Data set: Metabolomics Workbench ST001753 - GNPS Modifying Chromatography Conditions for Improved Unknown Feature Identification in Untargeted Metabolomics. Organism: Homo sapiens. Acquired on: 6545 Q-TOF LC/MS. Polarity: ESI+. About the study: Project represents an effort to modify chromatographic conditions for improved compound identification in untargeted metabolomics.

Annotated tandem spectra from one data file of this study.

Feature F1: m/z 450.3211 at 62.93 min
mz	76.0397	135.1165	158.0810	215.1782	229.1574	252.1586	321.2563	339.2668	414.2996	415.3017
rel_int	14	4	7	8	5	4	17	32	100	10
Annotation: Glycoursodeoxycholic acid, CC(CCC(=O)NCC(=O)O)C1CCC2C3C(O)CC4CC(O)CCC4(C)C3CCC12C or a close isomer (C26H43NO5, [M+H]+). (p = 0.97).
Assigned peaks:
  76.0397 C2H6NO2+
  135.1165 C10H15+
  158.0810 C7H12NO3+
  215.1782 C16H23+
  229.1574 C16H21O+
  252.1586 C14H22NO3+ (loss of C12H22O2)
  321.2563 C24H33+ (loss of C2H11NO5)
  339.2668 C24H35O+ (loss of C2H9NO4)
  414.2996 C26H40NO3+ (loss of 2 H2O)
Structure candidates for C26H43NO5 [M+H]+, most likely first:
  glycodeoxycholic acid, CC(CCC(=O)NCC(=O)O)C1CCC2C3CCC4CC(O)CCC4(C)C3CC(O)C12C, p=0.30
  Glycoursodeoxycholic acid, CC(CCC(=O)NCC(=O)O)C1CCC2C3C(O)CC4CC(O)CCC4(C)C3CCC12C, p=0.11
  something else, p=0.59

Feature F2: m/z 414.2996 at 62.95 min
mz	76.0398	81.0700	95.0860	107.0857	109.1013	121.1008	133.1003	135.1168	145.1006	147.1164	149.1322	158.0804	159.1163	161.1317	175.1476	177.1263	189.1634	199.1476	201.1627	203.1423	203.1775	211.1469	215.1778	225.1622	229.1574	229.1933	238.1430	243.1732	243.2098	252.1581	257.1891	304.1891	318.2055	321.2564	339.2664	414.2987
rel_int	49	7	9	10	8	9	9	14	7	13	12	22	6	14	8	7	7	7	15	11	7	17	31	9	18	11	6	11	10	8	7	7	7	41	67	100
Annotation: Composition C26H40NO3+; not identified further. Class: Steroids and steroid derivatives. (p = 1.00).
Assigned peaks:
  76.0398 C2H6NO2+
  81.0700 C6H9+
  95.0860 C7H11+
  107.0857 C8H11+
  109.1013 C8H13+
  121.1008 C9H13+
  133.1003 C10H13+
  135.1168 C10H15+
  145.1006 C11H13+
  147.1164 C11H15+
  149.1322 C11H17+
  158.0804 C7H12NO3+
  159.1163 C12H15+
  161.1317 C12H17+
  175.1476 C13H19+
  177.1263 C12H17O+
  189.1634 C14H21+
  199.1476 C15H19+
  201.1627 C15H21+
  203.1423 C14H19O+
  203.1775 C15H23+
  211.1469 C16H19+
  215.1778 C16H23+ (loss of C10H17NO3)
  225.1622 C17H21+ (loss of C9H19NO3)
  229.1574 C16H21O+ (loss of C10H19NO2)
  229.1933 C17H25+ (loss of C9H15NO3)
  238.1430 C13H20NO3+ (loss of C13H20)
  243.1732 C17H23O+ (loss of C9H17NO2)
  243.2098 C18H27+ (loss of C8H13NO3)
  252.1581 C14H22NO3+ (loss of C12H18)
  257.1891 C18H25O+ (loss of C8H15NO2)
  304.1891 C18H26NO3+ (loss of C8H14)
  318.2055 C19H28NO3+ (loss of C7H12)
  321.2564 C24H33+ (loss of C2H7NO3)
  339.2664 C24H35O+ (loss of C2H5NO2)
  414.2987 C26H40NO3+ precursor

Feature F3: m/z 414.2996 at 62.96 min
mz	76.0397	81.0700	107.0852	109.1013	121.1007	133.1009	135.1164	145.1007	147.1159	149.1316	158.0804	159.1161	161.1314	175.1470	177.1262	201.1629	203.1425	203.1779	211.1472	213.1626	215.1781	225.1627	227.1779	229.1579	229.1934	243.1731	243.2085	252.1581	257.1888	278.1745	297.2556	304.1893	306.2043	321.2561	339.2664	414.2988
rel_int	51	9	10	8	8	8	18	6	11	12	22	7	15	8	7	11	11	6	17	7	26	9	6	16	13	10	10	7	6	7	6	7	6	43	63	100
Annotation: Composition C26H40NO3+; not identified further. Class: Steroids and steroid derivatives. (p = 1.00) Co-elutes with F1, which gives this ion as a fragment: possibly formed in the source.
Assigned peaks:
  76.0397 C2H6NO2+
  81.0700 C6H9+
  107.0852 C8H11+
  109.1013 C8H13+
  121.1007 C9H13+
  133.1009 C10H13+
  135.1164 C10H15+
  145.1007 C11H13+
  147.1159 C11H15+
  149.1316 C11H17+
  158.0804 C7H12NO3+
  159.1161 C12H15+
  161.1314 C12H17+
  175.1470 C13H19+
  177.1262 C12H17O+
  201.1629 C15H21+
  203.1425 C14H19O+
  203.1779 C15H23+
  211.1472 C16H19+
  213.1626 C16H21+
  215.1781 C16H23+ (loss of C10H17NO3)
  225.1627 C17H21+ (loss of C9H19NO3)
  227.1779 C17H23+ (loss of C9H17NO3)
  229.1579 C16H21O+ (loss of C10H19NO2)
  229.1934 C17H25+ (loss of C9H15NO3)
  243.1731 C17H23O+ (loss of C9H17NO2)
  243.2085 C18H27+ (loss of C8H13NO3)
  252.1581 C14H22NO3+ (loss of C12H18)
  257.1888 C18H25O+ (loss of C8H15NO2)
  278.1745 C16H24NO3+ (loss of C10H16)
  297.2556 C22H33+ (loss of C4H7NO3)
  304.1893 C18H26NO3+ (loss of C8H14)
  306.2043 C18H28NO3+ (loss of C8H12)
  321.2561 C24H33+ (loss of C2H7NO3)
  339.2664 C24H35O+ (loss of C2H5NO2)
  414.2988 C26H40NO3+ precursor

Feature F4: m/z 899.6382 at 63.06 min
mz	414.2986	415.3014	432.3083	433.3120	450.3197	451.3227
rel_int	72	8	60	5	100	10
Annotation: Composition C52H87N2O10+; not identified further. Class: Steroids and steroid derivatives. (p = 1.00).
Assigned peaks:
  414.2986 C26H40NO3+
  432.3083 C26H42NO4+
  450.3197 C26H44NO5+

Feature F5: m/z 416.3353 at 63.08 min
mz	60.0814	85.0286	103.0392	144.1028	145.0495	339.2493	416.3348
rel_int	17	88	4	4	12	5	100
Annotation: acylcarnitine; CAR 16:0;O; C23H45NO5; [M+H]+.
Assigned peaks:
  60.0814 C3H10N+
  85.0286 C4H5O2+
  103.0392 C4H7O3+
  144.1028 C7H14NO2+
  145.0495 C6H9O4+
  339.2493 C20H35O4+ (loss of C3H11NO)
  416.3348 C23H46NO5+ precursor

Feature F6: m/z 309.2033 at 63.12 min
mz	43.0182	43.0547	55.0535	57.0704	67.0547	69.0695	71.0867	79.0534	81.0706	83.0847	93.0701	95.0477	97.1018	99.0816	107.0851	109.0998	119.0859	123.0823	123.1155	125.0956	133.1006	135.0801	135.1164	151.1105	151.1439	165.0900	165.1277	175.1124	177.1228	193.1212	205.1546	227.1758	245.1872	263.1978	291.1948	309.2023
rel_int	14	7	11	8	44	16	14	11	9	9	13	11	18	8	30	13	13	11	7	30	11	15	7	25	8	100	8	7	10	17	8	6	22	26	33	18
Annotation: Ion C18H29O4+, likely [M+H]+ of C18H28O4; structure open. (p = 0.92).
Assigned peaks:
  43.0182 C2H3O+
  43.0547 C3H7+
  55.0535 C4H7+
  57.0704 C4H9+
  67.0547 C5H7+
  69.0695 C5H9+
  71.0867 C5H11+
  79.0534 C6H7+
  81.0706 C6H9+
  83.0847 C6H11+
  93.0701 C7H9+
  95.0477 C6H7O+
  97.1018 C7H13+
  99.0816 C6H11O+
  107.0851 C8H11+
  109.0998 C8H13+
  119.0859 C9H11+ (loss of C9H18O4)
  123.1155 C9H15+ (loss of C9H14O4)
  125.0956 C8H13O+ (loss of C10H16O3)
  133.1006 C10H13+ (loss of C8H16O4)
  135.0801 C9H11O+ (loss of C9H18O3)
  135.1164 C10H15+ (loss of C8H14O4)
  151.1105 C10H15O+ (loss of C8H14O3)
  165.0900 C10H13O2+ (loss of C8H16O2)
  165.1277 C11H17O+ (loss of C7H12O3)
  175.1124 C12H15O+ (loss of C6H14O3)
  193.1212 C12H17O2+ (loss of C6H12O2)
  245.1872 C17H25O+ (loss of CH2O2 + H2O)
  263.1978 C17H27O2+ (loss of CH2O2)
  291.1948 C18H27O3+ (loss of H2O)
  309.2023 C18H29O4+ precursor

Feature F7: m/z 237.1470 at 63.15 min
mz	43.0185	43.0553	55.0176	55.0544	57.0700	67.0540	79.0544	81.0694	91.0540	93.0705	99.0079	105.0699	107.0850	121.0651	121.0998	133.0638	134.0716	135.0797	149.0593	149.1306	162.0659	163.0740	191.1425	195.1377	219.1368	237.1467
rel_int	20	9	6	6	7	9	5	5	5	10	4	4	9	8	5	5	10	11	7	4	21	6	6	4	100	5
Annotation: Ion C14H21O3+, likely [M+H]+ of C14H20O3; structure open. (p = 0.80).
Assigned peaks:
  43.0185 C2H3O+ (loss of C12H18O2)
  43.0553 C3H7+ (loss of C11H14O3)
  55.0176 C3H3O+ (loss of C11H18O2)
  55.0544 C4H7+ (loss of C10H14O3)
  57.0700 C4H9+ (loss of C10H12O3)
  67.0540 C5H7+ (loss of C9H14O3)
  79.0544 C6H7+ (loss of C8H14O3)
  81.0694 C6H9+ (loss of C8H12O3)
  91.0540 C7H7+ (loss of C7H14O3)
  93.0705 C7H9+ (loss of C7H12O3)
  99.0079 C4H3O3+ (loss of C10H18)
  105.0699 C8H9+ (loss of C6H12O3)
  107.0850 C8H11+ (loss of C6H10O3)
  121.0651 C8H9O+ (loss of C6H12O2)
  121.0998 C9H13+ (loss of C5H8O3)
  133.0638 C9H9O+ (loss of C5H12O2)
  135.0797 C9H11O+ (loss of C5H10O2)
  149.0593 C9H9O2+ (loss of C5H12O)
  149.1306 C11H17+ (loss of C3H4O3)
  163.0740 C10H11O2+ (loss of C4H10O)
  191.1425 C13H19O+ (loss of CH2O2)
  195.1377 C12H19O2+ (loss of C2H2O)
  219.1368 C14H19O2+ (loss of H2O)
  237.1467 C14H21O3+ precursor
Structure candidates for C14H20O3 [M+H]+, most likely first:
  CCCCCc1oc(C=CC(=O)O)c(C)c1C (in silico), p=0.13
  something else, p=0.87

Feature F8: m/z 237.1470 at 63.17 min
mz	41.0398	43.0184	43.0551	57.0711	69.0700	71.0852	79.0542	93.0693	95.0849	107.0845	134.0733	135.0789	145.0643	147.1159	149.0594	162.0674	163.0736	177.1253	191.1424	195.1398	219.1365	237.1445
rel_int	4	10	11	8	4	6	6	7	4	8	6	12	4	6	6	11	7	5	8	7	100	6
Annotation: Ion C14H21O3+, likely [M+H]+ of C14H20O3; structure open. (p = 0.75).
Assigned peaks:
  41.0398 C3H5+ (loss of C11H16O3)
  43.0184 C2H3O+ (loss of C12H18O2)
  43.0551 C3H7+ (loss of C11H14O3)
  57.0711 C4H9+ (loss of C10H12O3)
  69.0700 C5H9+ (loss of C9H12O3)
  71.0852 C5H11+ (loss of C9H10O3)
  79.0542 C6H7+ (loss of C8H14O3)
  93.0693 C7H9+ (loss of C7H12O3)
  95.0849 C7H11+ (loss of C7H10O3)
  107.0845 C8H11+ (loss of C6H10O3)
  135.0789 C9H11O+ (loss of C5H10O2)
  147.1159 C11H15+ (loss of C3H6O3)
  149.0594 C9H9O2+ (loss of C5H12O)
  163.0736 C10H11O2+ (loss of C4H10O)
  177.1253 C12H17O+ (loss of C2H4O2)
  191.1424 C13H19O+ (loss of CH2O2)
  219.1365 C14H19O2+ (loss of H2O)

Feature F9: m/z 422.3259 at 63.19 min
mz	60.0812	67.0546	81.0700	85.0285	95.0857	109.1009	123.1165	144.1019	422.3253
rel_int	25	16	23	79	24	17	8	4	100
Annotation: Level 3: CAR 18:3 | C25H43NO4 | [M+H]+.
Assigned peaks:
  60.0812 C3H10N+
  67.0546 C5H7+
  81.0700 C6H9+
  85.0285 C4H5O2+
  95.0857 C7H11+
  109.1009 C8H13+
  123.1165 C9H15+
  144.1019 C7H14NO2+
  422.3253 C25H44NO4+ precursor

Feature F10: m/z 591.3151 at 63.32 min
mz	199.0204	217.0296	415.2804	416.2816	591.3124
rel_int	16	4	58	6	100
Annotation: Ion C30H48NaO10+, likely [M+Na]+ of C30H48O10; structure open. Class: Steroids and steroid derivatives. (p = 0.97).
Assigned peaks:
  199.0204 C6H8NaO6+
  415.2804 C24H40NaO4+ (loss of C6H8O6)
  591.3124 C30H48NaO10+ precursor
Structure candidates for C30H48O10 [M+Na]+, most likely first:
  chenodeoxycholoyl-24-O-(beta-glucuronate), CC(CCC(=O)OC1OC(C(=O)O)C(O)C(O)C1O)C1CCC2C3C(O)CC4CC(O)CCC4(C)C3CCC12C, p=0.18
  hyodeoxycholate 6-O-(beta-glucuronate), CC(CCC(=O)O)C1CCC2C3CC(OC4OC(C(=O)O)C(O)C(O)C4O)C4CC(O)CCC4(C)C3CCC12C, p=0.10
  CC(CCC(=O)O)C1CCC2C3C(O)CC4CC(OC5OC(C(=O)O)C(O)C(O)C5O)CCC4(C)C3CCC12C, p=0.07
  deoxycholoyl-24-O-(beta-glucuronate), CC(CCC(=O)OC1OC(C(=O)O)C(O)C(O)C1O)C1CCC2C3CCC4CC(O)CCC4(C)C3CC(O)C12C, p=0.07
  something else, p=0.58

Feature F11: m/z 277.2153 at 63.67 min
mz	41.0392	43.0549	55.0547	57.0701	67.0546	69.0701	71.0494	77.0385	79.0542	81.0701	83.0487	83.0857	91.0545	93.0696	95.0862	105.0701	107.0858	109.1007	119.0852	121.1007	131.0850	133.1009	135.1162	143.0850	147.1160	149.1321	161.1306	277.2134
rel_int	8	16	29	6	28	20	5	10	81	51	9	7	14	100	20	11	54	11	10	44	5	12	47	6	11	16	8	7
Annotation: Composition C18H29O2+; not identified further. (p = 1.00).
Assigned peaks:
  41.0392 C3H5+
  43.0549 C3H7+
  55.0547 C4H7+
  57.0701 C4H9+
  67.0546 C5H7+
  69.0701 C5H9+
  71.0494 C4H7O+
  77.0385 C6H5+
  79.0542 C6H7+ (loss of C12H22O2)
  81.0701 C6H9+ (loss of C12H20O2)
  83.0487 C5H7O+ (loss of C13H22O)
  83.0857 C6H11+ (loss of C12H18O2)
  91.0545 C7H7+ (loss of C11H22O2)
  93.0696 C7H9+ (loss of C11H20O2)
  95.0862 C7H11+ (loss of C11H18O2)
  105.0701 C8H9+ (loss of C10H20O2)
  107.0858 C8H11+ (loss of C10H18O2)
  109.1007 C8H13+ (loss of C10H16O2)
  119.0852 C9H11+ (loss of C9H18O2)
  121.1007 C9H13+ (loss of C9H16O2)
  131.0850 C10H11+ (loss of C8H18O2)
  133.1009 C10H13+ (loss of C8H16O2)
  135.1162 C10H15+ (loss of C8H14O2)
  143.0850 C11H11+ (loss of C7H18O2)
  147.1160 C11H15+ (loss of C7H14O2)
  149.1321 C11H17+ (loss of C7H12O2)
  161.1306 C12H17+ (loss of C6H12O2)
  277.2134 C18H29O2+ precursor

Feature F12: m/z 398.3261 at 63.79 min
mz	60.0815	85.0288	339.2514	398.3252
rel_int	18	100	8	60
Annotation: Lipid: CAR 16:1 (C23H43NO4, [M+H]+).
Assigned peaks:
  60.0815 C3H10N+
  85.0288 C4H5O2+
  339.2514 C20H35O4+ (loss of C3H9N)
  398.3252 C23H44NO4+ precursor

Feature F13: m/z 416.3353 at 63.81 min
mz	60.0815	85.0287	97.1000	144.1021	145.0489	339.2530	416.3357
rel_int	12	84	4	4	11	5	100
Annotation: CAR 16:0;O, C23H45NO5, [M+H]+; acylcarnitine by its class-specific fragments. Only the carbons, unsaturation and extra oxygens of the chain are known.
Assigned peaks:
  60.0815 C3H10N+
  85.0287 C4H5O2+
  97.1000 C7H13+
  144.1021 C7H14NO2+
  145.0489 C6H9O4+
  339.2530 C20H35O4+ (loss of C3H11NO)
  416.3357 C23H46NO5+ precursor

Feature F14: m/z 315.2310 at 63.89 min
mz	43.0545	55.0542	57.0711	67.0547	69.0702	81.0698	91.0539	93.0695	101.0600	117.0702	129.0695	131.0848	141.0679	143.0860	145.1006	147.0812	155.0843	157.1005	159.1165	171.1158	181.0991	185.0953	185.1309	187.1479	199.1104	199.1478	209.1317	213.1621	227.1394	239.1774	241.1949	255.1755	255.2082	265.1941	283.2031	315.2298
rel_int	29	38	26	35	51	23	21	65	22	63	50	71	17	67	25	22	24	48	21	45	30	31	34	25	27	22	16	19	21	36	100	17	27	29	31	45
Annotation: Composition C21H31O2+; not identified further. (p = 1.00).
Assigned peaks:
  43.0545 C3H7+
  55.0542 C4H7+
  57.0711 C4H9+
  67.0547 C5H7+
  69.0702 C5H9+
  81.0698 C6H9+
  91.0539 C7H7+
  93.0695 C7H9+
  101.0600 C5H9O2+
  117.0702 C9H9+ (loss of C12H22O2)
  129.0695 C10H9+ (loss of C11H22O2)
  131.0848 C10H11+ (loss of C11H20O2)
  143.0860 C11H11+ (loss of C10H20O2)
  145.1006 C11H13+ (loss of C10H18O2)
  147.0812 C10H11O+ (loss of C11H20O)
  155.0843 C12H11+ (loss of C9H20O2)
  157.1005 C12H13+ (loss of C9H18O2)
  159.1165 C12H15+ (loss of C9H16O2)
  171.1158 C13H15+ (loss of C8H16O2)
  185.0953 C13H13O+ (loss of C8H18O)
  185.1309 C14H17+ (loss of C7H14O2)
  187.1479 C14H19+ (loss of C7H12O2)
  199.1104 C14H15O+ (loss of C7H16O)
  199.1478 C15H19+ (loss of C6H12O2)
  213.1621 C16H21+ (loss of C5H10O2)
  239.1774 C18H23+ (loss of C3H8O2)
  241.1949 C18H25+ (loss of C3H6O2)
  255.1755 C18H23O+ (loss of C3H8O)
  255.2082 C19H27+ (loss of C2H4O2)
  265.1941 C20H25+ (loss of CH6O2)
  283.2031 C20H27O+ (loss of CH4O)
  315.2298 C21H31O2+ precursor

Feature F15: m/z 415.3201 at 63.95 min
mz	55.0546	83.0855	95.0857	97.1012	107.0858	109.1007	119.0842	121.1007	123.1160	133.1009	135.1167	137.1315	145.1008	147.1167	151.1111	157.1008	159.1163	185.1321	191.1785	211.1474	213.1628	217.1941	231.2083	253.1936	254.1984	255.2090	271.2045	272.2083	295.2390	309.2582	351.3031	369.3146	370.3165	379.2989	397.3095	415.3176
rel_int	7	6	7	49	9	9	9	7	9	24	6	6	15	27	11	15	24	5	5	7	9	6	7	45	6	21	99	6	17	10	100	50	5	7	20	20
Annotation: Composition C27H43O3+; not identified further. (p = 1.00).
Assigned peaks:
  55.0546 C4H7+
  83.0855 C6H11+
  95.0857 C7H11+
  97.1012 C7H13+
  107.0858 C8H11+
  109.1007 C8H13+
  119.0842 C9H11+
  121.1007 C9H13+
  123.1160 C9H15+
  133.1009 C10H13+
  135.1167 C10H15+
  137.1315 C10H17+
  145.1008 C11H13+
  147.1167 C11H15+
  151.1111 C10H15O+
  157.1008 C12H13+
  159.1163 C12H15+
  185.1321 C14H17+
  191.1785 C14H23+
  211.1474 C16H19+
  213.1628 C16H21+
  217.1941 C16H25+ (loss of C11H18O3)
  231.2083 C17H27+ (loss of C10H16O3)
  253.1936 C19H25+ (loss of C8H18O3)
  255.2090 C19H27+ (loss of C8H16O3)
  271.2045 C19H27O+ (loss of C8H16O2)
  295.2390 C22H31+ (loss of C5H12O3)
  309.2582 C23H33+ (loss of C4H10O3)
  351.3031 C26H39+ (loss of CH2O2 + H2O)
  369.3146 C26H41O+ (loss of CH2O2)
  379.2989 C27H39O+ (loss of 2 H2O)
  397.3095 C27H41O2+ (loss of H2O)
  415.3176 C27H43O3+ precursor

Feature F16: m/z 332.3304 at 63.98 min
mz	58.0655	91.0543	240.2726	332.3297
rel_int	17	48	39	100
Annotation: Benzyl-dimethyl-tetradecylammonium, CCCCCCCCCCCCCC[N+](C)(C)Cc1ccccc1 or a close isomer (C23H42N, [M]+). (p = 0.97).
Assigned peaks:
  58.0655 C3H8N+
  91.0543 C7H7+
  332.3297 C23H42N+ precursor
Structure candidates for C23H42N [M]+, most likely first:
  Benzyl-dimethyl-tetradecylammonium, CCCCCCCCCCCCCC[N+](C)(C)Cc1ccccc1, p=0.97
  something else, p=0.03

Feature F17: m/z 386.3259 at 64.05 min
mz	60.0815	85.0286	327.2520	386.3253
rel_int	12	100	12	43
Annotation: Lipid: CAR 15:0 (C22H43NO4, [M+H]+).
Assigned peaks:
  60.0815 C3H10N+
  85.0286 C4H5O2+
  327.2520 C19H35O4+ (loss of C3H9N)
  386.3253 C22H44NO4+ precursor

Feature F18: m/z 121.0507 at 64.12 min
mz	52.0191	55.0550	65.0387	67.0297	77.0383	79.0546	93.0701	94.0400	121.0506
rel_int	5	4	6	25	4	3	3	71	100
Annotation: Purine, C5H4N4, [M+H]+, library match (level 2). SMILES c1nc2cncnc2[nH]1.
Assigned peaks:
  52.0191 C3H2N+ (loss of C2H3N3)
  67.0297 C3H3N2+ (loss of C2H2N2)
  94.0400 C4H4N3+ (loss of HCN)
  121.0506 C5H5N4+ precursor
